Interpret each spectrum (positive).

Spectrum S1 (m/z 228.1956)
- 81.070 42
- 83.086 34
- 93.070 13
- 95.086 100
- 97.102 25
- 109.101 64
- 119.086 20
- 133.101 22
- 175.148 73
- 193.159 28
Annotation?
The ion is C13H26NO2+. Class: Fatty Acyls. Eluted at 498 s.
Assigned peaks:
  193.159: C13H21O+
  175.148: C13H19+
  133.101: C10H13+
  119.086: C9H11+
  109.101: C8H13+
  97.102: C7H13+
  95.086: C7H11+
  93.070: C7H9+
  83.086: C6H11+
  81.070: C6H9+

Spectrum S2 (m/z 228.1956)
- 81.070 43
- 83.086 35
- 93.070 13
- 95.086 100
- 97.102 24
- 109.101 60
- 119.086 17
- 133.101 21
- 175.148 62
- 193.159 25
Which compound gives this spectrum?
The ion is C13H26NO2+. Eluted at 487 s.
Assigned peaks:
  193.159: C13H21O+
  175.148: C13H19+
  133.101: C10H13+
  119.086: C9H11+
  109.101: C8H13+
  97.102: C7H13+
  95.086: C7H11+
  93.070: C7H9+
  83.086: C6H11+
  81.070: C6H9+

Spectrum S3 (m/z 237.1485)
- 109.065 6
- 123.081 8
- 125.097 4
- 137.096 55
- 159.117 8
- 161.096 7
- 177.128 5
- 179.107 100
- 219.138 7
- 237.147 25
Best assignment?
C14H21O3+; most likely C14H20O3 as [M+H]+. No structure assigned. Eluted at 386 s.
Candidates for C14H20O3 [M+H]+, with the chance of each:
  CC(=O)C=C(C)C12OOC(C=C1C)CC2(C)C: 21%
  CC(=O)C=C(C)C12OC1(C)C1OC1CC2(C)C: 6%
  other: 73%
Assigned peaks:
  237.147: precursor
  219.138: C14H19O2+
  179.107: C11H15O2+
  177.128: C12H17O+
  161.096: C11H13O+
  159.117: C12H15+
  137.096: C9H13O+
  125.097: C8H13O+
  109.065: C7H9O+

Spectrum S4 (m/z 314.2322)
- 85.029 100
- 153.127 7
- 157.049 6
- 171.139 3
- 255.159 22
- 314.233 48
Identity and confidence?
acylcarnitine; CAR 10:1; C17H31NO4; [M+H]+. Eluted at 435 s.
Assigned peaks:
  314.233: precursor
  255.159: C14H23O4+
  157.049: C7H9O4+
  153.127: C10H17O+
  85.029: C4H5O2+

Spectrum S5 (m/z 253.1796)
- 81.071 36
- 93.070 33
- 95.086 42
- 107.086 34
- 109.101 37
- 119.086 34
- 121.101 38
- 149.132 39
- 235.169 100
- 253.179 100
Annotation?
The ion is C15H25O3+. Eluted at 497 s.
Assigned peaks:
  253.179: precursor
  235.169: C15H23O2+
  149.132: C11H17+
  121.101: C9H13+
  119.086: C9H11+
  109.101: C8H13+
  107.086: C8H11+
  95.086: C7H11+
  93.070: C7H9+
  81.071: C6H9+

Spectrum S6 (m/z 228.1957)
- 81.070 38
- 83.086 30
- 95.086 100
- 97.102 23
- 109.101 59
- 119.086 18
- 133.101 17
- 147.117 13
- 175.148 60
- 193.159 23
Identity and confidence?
The ion is C13H26NO2+. Class: Fatty Acyls. Eluted at 481 s.
Assigned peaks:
  193.159: C13H21O+
  175.148: C13H19+
  147.117: C11H15+
  133.101: C10H13+
  119.086: C9H11+
  109.101: C8H13+
  97.102: C7H13+
  95.086: C7H11+
  83.086: C6H11+
  81.070: C6H9+

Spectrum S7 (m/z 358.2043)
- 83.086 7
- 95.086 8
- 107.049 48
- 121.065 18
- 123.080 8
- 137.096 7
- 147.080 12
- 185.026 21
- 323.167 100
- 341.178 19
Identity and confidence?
C18H32NO4S+; most likely C18H28O4S as [M+NH4]+. No structure assigned. Eluted at 503 s.
Assigned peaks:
  323.167: C18H27O3S+
  147.080: C10H11O+
  137.096: C9H13O+
  121.065: C8H9O+
  107.049: C7H7O+
  95.086: C7H11+
  83.086: C6H11+

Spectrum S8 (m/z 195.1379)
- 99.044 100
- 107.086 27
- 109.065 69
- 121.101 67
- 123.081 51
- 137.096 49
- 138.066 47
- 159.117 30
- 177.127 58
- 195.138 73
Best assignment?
The ion is C12H19O2+. Eluted at 419 s.
Assigned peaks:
  195.138: precursor
  177.127: C12H17O+
  159.117: C12H15+
  137.096: C9H13O+
  121.101: C9H13+
  109.065: C7H9O+
  107.086: C8H11+
  99.044: C5H7O2+

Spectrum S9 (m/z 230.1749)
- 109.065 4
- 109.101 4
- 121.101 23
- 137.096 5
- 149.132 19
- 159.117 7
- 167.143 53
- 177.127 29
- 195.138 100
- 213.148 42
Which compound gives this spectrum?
C12H24NO3+; most likely C12H20O3 as [M+NH4]+. No structure assigned. Class: Lactones. Eluted at 420 s.
Assigned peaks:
  213.148: C12H21O3+
  195.138: C12H19O2+
  177.127: C12H17O+
  167.143: C11H19O+
  159.117: C12H15+
  149.132: C11H17+
  137.096: C9H13O+
  121.101: C9H13+
  109.101: C8H13+
  109.065: C7H9O+

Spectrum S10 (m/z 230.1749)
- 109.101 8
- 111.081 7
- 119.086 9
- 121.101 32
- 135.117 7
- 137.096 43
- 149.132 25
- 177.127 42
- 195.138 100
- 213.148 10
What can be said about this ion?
C12H24NO3+; most likely C12H20O3 as [M+NH4]+. No structure assigned. Class: Lactones. Eluted at 401 s.
Assigned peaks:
  213.148: C12H21O3+
  195.138: C12H19O2+
  177.127: C12H17O+
  149.132: C11H17+
  137.096: C9H13O+
  135.117: C10H15+
  121.101: C9H13+
  119.086: C9H11+
  111.081: C7H11O+
  109.101: C8H13+

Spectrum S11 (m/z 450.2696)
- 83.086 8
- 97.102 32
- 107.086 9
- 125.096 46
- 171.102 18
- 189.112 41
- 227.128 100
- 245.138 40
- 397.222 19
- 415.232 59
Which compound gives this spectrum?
Tentative composition C21H40NO9+. Eluted at 477 s.
Assigned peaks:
  415.232: C21H35O8+
  397.222: C21H33O7+
  245.138: C12H21O5+
  227.128: C12H19O4+
  189.112: C9H17O4+
  171.102: C9H15O3+
  125.096: C8H13O+
  107.086: C8H11+
  97.102: C7H13+
  83.086: C6H11+

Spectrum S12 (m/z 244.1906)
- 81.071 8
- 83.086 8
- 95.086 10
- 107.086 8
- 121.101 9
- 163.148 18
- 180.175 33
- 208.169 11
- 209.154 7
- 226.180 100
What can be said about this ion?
C13H26NO3+; most likely C13H25NO3 as [M+H]+. No structure assigned. Class: Fatty Acyls. Eluted at 446 s.
Candidates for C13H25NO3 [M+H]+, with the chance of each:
  13-amino-13-oxotridecanoic acid, NC(=O)CCCCCCCCCCCC(=O)O (in silico): 21%
  other: 79%
Assigned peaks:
  226.180: C13H24NO2+
  209.154: C13H21O2+
  208.169: C13H22NO+
  180.175: C12H22N+
  163.148: C12H19+
  121.101: C9H13+
  107.086: C8H11+
  95.086: C7H11+
  83.086: C6H11+
  81.071: C6H9+

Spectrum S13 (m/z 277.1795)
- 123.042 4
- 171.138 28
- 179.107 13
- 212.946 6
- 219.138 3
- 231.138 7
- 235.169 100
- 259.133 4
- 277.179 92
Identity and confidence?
The ion is C17H25O3+. Eluted at 540 s.
Assigned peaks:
  277.179: precursor
  235.169: C15H23O2+
  231.138: C15H19O2+
  179.107: C11H15O2+
  171.138: C10H19O2+

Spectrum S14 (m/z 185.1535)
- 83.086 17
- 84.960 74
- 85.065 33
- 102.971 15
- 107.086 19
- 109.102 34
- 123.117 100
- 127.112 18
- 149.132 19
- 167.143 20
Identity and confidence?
C11H21O2+; most likely C11H20O2 as [M+H]+. No structure assigned. Eluted at 431 s.
Assigned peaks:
  167.143: C11H19O+
  149.132: C11H17+
  127.112: C8H15O+
  123.117: C9H15+
  109.102: C8H13+
  107.086: C8H11+
  85.065: C5H9O+
  83.086: C6H11+

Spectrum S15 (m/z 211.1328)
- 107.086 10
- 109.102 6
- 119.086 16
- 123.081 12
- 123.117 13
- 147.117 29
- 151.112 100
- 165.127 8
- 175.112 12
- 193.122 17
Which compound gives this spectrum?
C12H19O3+; most likely C12H18O3 as [M+H]+. No structure assigned. Eluted at 409 s.
Candidates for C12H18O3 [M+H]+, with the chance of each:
  Jasmonic acid, CCC=CCC1C(=O)CCC1CC(=O)O: 21%
  CCCc1oc(CCC(=O)O)c(C)c1C (in silico): 9%
  other: 70%
Assigned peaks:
  193.122: C12H17O2+
  175.112: C12H15O+
  165.127: C11H17O+
  151.112: C10H15O+
  147.117: C11H15+
  123.117: C9H15+
  119.086: C9H11+
  109.102: C8H13+
  107.086: C8H11+

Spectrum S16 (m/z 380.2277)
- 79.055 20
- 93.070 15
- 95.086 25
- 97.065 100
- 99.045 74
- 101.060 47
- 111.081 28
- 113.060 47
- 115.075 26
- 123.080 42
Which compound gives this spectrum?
C17H34NO8+; most likely C17H30O8 as [M+NH4]+. No structure assigned. Eluted at 460 s.
Assigned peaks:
  115.075: C6H11O2+
  113.060: C6H9O2+
  111.081: C7H11O+
  101.060: C5H9O2+
  99.045: C5H7O2+
  97.065: C6H9O+
  95.086: C7H11+
  93.070: C7H9+
  79.055: C6H7+

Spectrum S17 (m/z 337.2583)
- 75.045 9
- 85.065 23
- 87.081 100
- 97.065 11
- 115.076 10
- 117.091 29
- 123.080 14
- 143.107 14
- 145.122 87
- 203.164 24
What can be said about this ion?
C17H37O6+; most likely C17H36O6 as [M+H]+. No structure assigned. Eluted at 457 s.
Candidates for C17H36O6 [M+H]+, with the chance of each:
  CCOCC(C)OCC(C)OCC(C)OCC(C)OCC(C)O: 34%
  CCOC(C)COC(C)COC(C)COC(C)COC(C)CO: 8%
  other: 58%
Assigned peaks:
  203.164: C11H23O3+
  145.122: C8H17O2+
  143.107: C8H15O2+
  117.091: C6H13O2+
  115.076: C6H11O2+
  97.065: C6H9O+
  87.081: C5H11O+
  85.065: C5H9O+
  75.045: C3H7O2+

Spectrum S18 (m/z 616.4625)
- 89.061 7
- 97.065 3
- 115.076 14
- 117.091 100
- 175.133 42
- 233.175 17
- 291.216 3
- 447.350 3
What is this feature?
PPG (10), CC(O)COC(C)COC(C)COC(C)COC(C)COC(C)COC(C)COC(C)COC(C)COC(C)CO or a close isomer (C30H62O11, [M+NH4]+). Class: Organooxygen compounds. Eluted at 541 s.
Candidates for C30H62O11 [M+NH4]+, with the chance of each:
  PPG (10), CC(O)COC(C)COC(C)COC(C)COC(C)COC(C)COC(C)COC(C)COC(C)COC(C)CO: 47%
  CC(O)COC(C)COC(C)COC(C)COC(C)COCC(C)OCC(C)OCC(C)OCC(C)OCC(C)O: 10%
  other: 43%
Assigned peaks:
  233.175: C12H25O4+
  175.133: C9H19O3+
  117.091: C6H13O2+
  115.076: C6H11O2+
  89.061: C4H9O2+

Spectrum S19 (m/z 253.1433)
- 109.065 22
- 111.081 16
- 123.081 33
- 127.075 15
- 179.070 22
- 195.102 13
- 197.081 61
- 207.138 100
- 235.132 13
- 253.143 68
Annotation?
C14H21O4+; most likely C14H20O4 as [M+H]+. No structure assigned. Eluted at 471 s.
Assigned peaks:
  253.143: precursor
  207.138: C13H19O2+
  197.081: C10H13O4+
  195.102: C11H15O3+
  179.070: C10H11O3+
  127.075: C7H11O2+
  111.081: C7H11O+
  109.065: C7H9O+

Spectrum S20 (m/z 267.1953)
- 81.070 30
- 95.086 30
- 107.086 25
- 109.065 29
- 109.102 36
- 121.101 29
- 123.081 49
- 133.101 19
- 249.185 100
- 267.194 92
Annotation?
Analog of 1-methyl-4-(6-methylhept-5-en-2-yl)-2,3-dioxabicyclo[2.2.2]oct-5-ene (CC(C)=CCCC(C)C12C=CC(C)(CC1)OO2); mass difference +30.0106, +CH2O. Likely C16H26O3, observed as [M+H]+. Treat the relationship as a lead only. Eluted at 549 s.
Assigned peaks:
  267.194: precursor
  249.185: C16H25O2+
  133.101: C10H13+
  121.101: C9H13+
  109.102: C8H13+
  109.065: C7H9O+
  107.086: C8H11+
  95.086: C7H11+
  81.070: C6H9+

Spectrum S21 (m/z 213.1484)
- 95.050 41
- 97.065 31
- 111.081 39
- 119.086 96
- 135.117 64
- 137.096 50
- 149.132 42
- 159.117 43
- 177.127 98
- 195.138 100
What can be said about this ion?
C12H21O3+; most likely C12H20O3 as [M+H]+. No structure assigned. Eluted at 425 s.
Assigned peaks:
  195.138: C12H19O2+
  177.127: C12H17O+
  159.117: C12H15+
  149.132: C11H17+
  137.096: C9H13O+
  135.117: C10H15+
  119.086: C9H11+
  111.081: C7H11O+
  97.065: C6H9O+
  95.050: C6H7O+

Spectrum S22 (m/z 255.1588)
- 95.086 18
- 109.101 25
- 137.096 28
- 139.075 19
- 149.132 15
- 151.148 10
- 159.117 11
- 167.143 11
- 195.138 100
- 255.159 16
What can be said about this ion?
The ion is C14H23O4+. Eluted at 507 s.
Assigned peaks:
  255.159: precursor
  195.138: C12H19O2+
  167.143: C11H19O+
  159.117: C12H15+
  151.148: C11H19+
  149.132: C11H17+
  139.075: C8H11O2+
  137.096: C9H13O+
  109.101: C8H13+
  95.086: C7H11+

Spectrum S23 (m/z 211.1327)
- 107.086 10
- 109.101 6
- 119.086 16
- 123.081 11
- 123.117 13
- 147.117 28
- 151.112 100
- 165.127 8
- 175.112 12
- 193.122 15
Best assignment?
C12H19O3+; most likely C12H18O3 as [M+H]+. No structure assigned. Eluted at 417 s.
Candidates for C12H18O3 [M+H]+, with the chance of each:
  Jasmonic acid, CCC=CCC1C(=O)CCC1CC(=O)O: 21%
  CCCc1oc(CCC(=O)O)c(C)c1C (in silico): 9%
  other: 70%
Assigned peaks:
  193.122: C12H17O2+
  175.112: C12H15O+
  165.127: C11H17O+
  151.112: C10H15O+
  147.117: C11H15+
  123.117: C9H15+
  119.086: C9H11+
  109.101: C8H13+
  107.086: C8H11+

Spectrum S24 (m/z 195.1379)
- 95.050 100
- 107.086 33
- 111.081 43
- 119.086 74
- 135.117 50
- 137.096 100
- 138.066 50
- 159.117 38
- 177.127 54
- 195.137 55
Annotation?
The ion is C12H19O2+. Eluted at 426 s.
Assigned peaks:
  195.137: precursor
  177.127: C12H17O+
  159.117: C12H15+
  137.096: C9H13O+
  135.117: C10H15+
  119.086: C9H11+
  111.081: C7H11O+
  107.086: C8H11+
  95.050: C6H7O+

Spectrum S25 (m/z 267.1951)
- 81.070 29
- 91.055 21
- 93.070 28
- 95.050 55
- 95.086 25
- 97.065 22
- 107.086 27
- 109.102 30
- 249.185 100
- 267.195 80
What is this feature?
The ion is C16H27O3+. Eluted at 543 s.
Assigned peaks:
  267.195: precursor
  249.185: C16H25O2+
  109.102: C8H13+
  107.086: C8H11+
  97.065: C6H9O+
  95.086: C7H11+
  95.050: C6H7O+
  93.070: C7H9+
  91.055: C7H7+
  81.070: C6H9+

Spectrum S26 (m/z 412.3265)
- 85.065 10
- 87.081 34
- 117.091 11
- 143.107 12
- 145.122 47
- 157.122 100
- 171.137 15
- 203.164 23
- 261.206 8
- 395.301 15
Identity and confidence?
C20H46NO7+; most likely C20H42O7 as [M+NH4]+. No structure assigned. Eluted at 500 s.
Candidates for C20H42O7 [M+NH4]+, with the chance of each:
  CCOCC(C)OCC(C)OCC(C)OCC(C)OCC(C)OCC(C)O: 18%
  CCOC(C)COC(C)COC(C)COC(C)COC(C)COC(C)CO: 3%
  other: 79%
Assigned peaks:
  395.301: C20H43O7+
  203.164: C11H23O3+
  171.137: C10H19O2+
  157.122: C9H17O2+
  145.122: C8H17O2+
  143.107: C8H15O2+
  117.091: C6H13O2+
  87.081: C5H11O+
  85.065: C5H9O+

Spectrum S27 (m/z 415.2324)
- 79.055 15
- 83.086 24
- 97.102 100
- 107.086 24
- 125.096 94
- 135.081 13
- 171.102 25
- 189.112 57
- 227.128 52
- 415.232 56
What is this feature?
The ion is C21H35O8+. Eluted at 470 s.
Assigned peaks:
  415.232: precursor
  227.128: C12H19O4+
  189.112: C9H17O4+
  171.102: C9H15O3+
  135.081: C9H11O+
  125.096: C8H13O+
  107.086: C8H11+
  97.102: C7H13+
  83.086: C6H11+
  79.055: C6H7+

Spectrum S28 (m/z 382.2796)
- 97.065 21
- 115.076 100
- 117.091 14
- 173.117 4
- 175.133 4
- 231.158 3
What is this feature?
C18H40NO7+; most likely C18H36O7 as [M+NH4]+. No structure assigned. Class: Organooxygen compounds. Eluted at 387 s.
Candidates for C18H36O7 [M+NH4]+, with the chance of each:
  CC(O)COC(C)COC(C)COC(C)COC(C)COCC1CO1 (in silico): 7%
  CC(O)COC(C)COCC(C)OCC(C)OCC1COC(C)(C)O1: 4%
  CC(=O)COCC(C)OCC(C)OCC(C)OCC(C)OCC(C)O (in silico): 3%
  other: 86%
Assigned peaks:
  175.133: C9H19O3+
  117.091: C6H13O2+
  115.076: C6H11O2+
  97.065: C6H9O+

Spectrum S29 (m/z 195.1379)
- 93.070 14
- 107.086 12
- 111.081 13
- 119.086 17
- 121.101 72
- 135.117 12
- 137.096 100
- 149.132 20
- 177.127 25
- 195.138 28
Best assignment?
The ion is C12H19O2+. Eluted at 401 s.
Assigned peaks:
  195.138: precursor
  177.127: C12H17O+
  149.132: C11H17+
  137.096: C9H13O+
  135.117: C10H15+
  121.101: C9H13+
  119.086: C9H11+
  111.081: C7H11O+
  107.086: C8H11+
  93.070: C7H9+

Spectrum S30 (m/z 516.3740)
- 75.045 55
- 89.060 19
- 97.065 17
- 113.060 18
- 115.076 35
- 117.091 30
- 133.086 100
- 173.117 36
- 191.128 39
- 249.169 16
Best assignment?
C24H54NO10+; most likely C24H50O10 as [M+NH4]+. No structure assigned. Eluted at 395 s.
Assigned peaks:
  249.169: C12H25O5+
  191.128: C9H19O4+
  173.117: C9H17O3+
  133.086: C6H13O3+
  117.091: C6H13O2+
  115.076: C6H11O2+
  113.060: C6H9O2+
  97.065: C6H9O+
  89.060: C4H9O2+
  75.045: C3H7O2+

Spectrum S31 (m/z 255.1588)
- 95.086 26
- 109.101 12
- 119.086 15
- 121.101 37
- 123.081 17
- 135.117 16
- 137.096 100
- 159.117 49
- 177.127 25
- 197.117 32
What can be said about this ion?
The ion is C14H23O4+. Eluted at 529 s.
Assigned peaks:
  197.117: C11H17O3+
  177.127: C12H17O+
  159.117: C12H15+
  137.096: C9H13O+
  135.117: C10H15+
  121.101: C9H13+
  119.086: C9H11+
  109.101: C8H13+
  95.086: C7H11+

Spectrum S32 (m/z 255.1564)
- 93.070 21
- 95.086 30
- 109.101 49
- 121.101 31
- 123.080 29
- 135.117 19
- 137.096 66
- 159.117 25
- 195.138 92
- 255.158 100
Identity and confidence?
The ion is C12H24NaO4+. Another ion of the same compound would help confirm this. Eluted at 514 s.
Assigned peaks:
  255.158: precursor
  195.138: C12H19O2+
  159.117: C12H15+
  137.096: C9H13O+
  135.117: C10H15+
  121.101: C9H13+
  109.101: C8H13+
  95.086: C7H11+
  93.070: C7H9+

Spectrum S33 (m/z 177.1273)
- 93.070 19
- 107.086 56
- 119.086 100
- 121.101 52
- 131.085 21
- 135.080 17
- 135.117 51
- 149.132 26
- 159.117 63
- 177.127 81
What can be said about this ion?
The ion is C12H17O+. Eluted at 402 s.
Assigned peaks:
  177.127: precursor
  159.117: C12H15+
  149.132: C11H17+
  135.117: C10H15+
  135.080: C9H11O+
  131.085: C10H11+
  121.101: C9H13+
  119.086: C9H11+
  107.086: C8H11+
  93.070: C7H9+

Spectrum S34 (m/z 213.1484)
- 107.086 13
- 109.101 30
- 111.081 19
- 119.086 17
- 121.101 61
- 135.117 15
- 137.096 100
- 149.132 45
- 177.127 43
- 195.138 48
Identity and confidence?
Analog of gamma-Decalactone (CCCCCCC1CCC(=O)O1); mass difference +42.0106, +C2H2O. That gives C12H20O3 ([M+H]+). The formula is firmer than the structure. Eluted at 401 s.
Assigned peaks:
  195.138: C12H19O2+
  177.127: C12H17O+
  137.096: C9H13O+
  135.117: C10H15+
  119.086: C9H11+
  111.081: C7H11O+
  109.101: C8H13+
  107.086: C8H11+

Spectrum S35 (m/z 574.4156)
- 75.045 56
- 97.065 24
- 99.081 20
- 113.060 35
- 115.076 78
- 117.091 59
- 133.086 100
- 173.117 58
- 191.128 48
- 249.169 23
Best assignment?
C27H60NO11+; most likely C27H56O11 as [M+NH4]+. No structure assigned. Eluted at 418 s.
Assigned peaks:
  191.128: C9H19O4+
  173.117: C9H17O3+
  133.086: C6H13O3+
  117.091: C6H13O2+
  115.076: C6H11O2+
  113.060: C6H9O2+
  99.081: C6H11O+
  97.065: C6H9O+
  75.045: C3H7O2+

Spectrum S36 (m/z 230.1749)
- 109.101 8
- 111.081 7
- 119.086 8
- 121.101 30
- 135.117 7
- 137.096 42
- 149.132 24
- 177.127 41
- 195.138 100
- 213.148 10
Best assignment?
C12H24NO3+; most likely C12H20O3 as [M+NH4]+. No structure assigned. Class: Lactones. Eluted at 407 s.
Assigned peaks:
  213.148: C12H21O3+
  195.138: C12H19O2+
  177.127: C12H17O+
  149.132: C11H17+
  137.096: C9H13O+
  135.117: C10H15+
  121.101: C9H13+
  119.086: C9H11+
  111.081: C7H11O+
  109.101: C8H13+

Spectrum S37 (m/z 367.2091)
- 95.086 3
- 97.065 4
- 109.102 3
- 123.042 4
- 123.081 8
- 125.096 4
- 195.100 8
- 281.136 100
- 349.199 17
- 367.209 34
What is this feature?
C18H32NaO6+; most likely C18H32O6 as [M+Na]+. No structure assigned. Eluted at 551 s.
Assigned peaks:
  367.209: precursor
  349.199: C18H30NaO5+
  281.136: C13H22NaO5+
  195.100: C9H16NaO3+
  125.096: C8H13O+
  97.065: C6H9O+

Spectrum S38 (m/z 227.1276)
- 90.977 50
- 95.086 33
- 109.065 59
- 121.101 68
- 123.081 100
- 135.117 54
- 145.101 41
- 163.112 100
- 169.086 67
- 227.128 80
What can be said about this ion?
The ion is C12H19O4+. Eluted at 397 s.
Assigned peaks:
  227.128: precursor
  169.086: C9H13O3+
  163.112: C11H15O+
  145.101: C11H13+
  135.117: C10H15+
  121.101: C9H13+
  109.065: C7H9O+
  95.086: C7H11+

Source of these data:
Mass spectrometer: Q Exactive
Sample metadata: run type: blank
Title: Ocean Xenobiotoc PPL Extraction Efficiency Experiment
